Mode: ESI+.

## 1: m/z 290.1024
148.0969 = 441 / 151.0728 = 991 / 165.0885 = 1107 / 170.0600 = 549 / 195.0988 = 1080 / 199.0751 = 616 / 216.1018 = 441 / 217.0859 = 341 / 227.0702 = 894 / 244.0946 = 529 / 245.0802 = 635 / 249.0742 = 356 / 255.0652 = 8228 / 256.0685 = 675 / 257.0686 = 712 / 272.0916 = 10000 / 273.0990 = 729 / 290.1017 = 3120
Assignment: Composition C15H16NO5+; not identified further. Confidence 1.00. RT = 3.2 min

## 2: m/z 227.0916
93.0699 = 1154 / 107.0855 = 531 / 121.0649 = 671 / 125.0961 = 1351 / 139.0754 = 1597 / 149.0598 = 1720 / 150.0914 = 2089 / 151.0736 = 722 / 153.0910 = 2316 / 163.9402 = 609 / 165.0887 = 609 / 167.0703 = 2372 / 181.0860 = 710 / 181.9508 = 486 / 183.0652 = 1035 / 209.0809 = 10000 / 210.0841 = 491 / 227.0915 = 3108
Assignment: C11H15O5+; most likely C11H14O5 as [M+H]+. No structure assigned. Class: Pyrans. Confidence 0.97. RT = 3.2 min

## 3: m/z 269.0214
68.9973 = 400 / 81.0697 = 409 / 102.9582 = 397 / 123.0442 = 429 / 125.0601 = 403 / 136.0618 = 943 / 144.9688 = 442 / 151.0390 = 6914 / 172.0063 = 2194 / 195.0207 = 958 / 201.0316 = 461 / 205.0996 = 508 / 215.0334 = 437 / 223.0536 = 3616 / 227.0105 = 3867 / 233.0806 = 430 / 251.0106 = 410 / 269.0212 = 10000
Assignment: C12H10ClO5+; most likely C12H9ClO5 as [M+H]+. No structure assigned. Confidence 0.93. RT = 3.2 min

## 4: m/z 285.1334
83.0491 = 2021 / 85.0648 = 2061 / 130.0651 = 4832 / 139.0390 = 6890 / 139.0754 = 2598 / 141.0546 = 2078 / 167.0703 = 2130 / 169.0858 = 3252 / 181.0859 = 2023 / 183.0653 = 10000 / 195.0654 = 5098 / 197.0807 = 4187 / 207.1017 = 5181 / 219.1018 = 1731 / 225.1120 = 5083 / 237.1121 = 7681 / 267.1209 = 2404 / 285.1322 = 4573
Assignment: C14H21O6+; most likely C14H20O6 as [M+H]+. No structure assigned. Confidence 0.99. RT = 3.2 min

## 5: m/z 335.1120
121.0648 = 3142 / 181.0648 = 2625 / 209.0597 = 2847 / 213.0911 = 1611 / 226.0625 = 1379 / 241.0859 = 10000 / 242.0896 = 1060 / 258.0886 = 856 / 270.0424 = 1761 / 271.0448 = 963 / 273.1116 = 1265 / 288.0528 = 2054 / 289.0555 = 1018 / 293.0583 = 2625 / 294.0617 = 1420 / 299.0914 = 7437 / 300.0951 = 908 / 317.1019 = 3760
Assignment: C17H19O7+; most likely C17H18O7 as [M+H]+. No structure assigned. Confidence 0.96. RT = 3.2 min

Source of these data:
Species: Alternaria
Instrument: Q Exactive
Extract: ethyl acetate
Method: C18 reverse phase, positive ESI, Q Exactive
Time: 3 weeks
Material: fungal culture extract
Dataset: Chemical and Genetic Fungal Diversity
MassIVE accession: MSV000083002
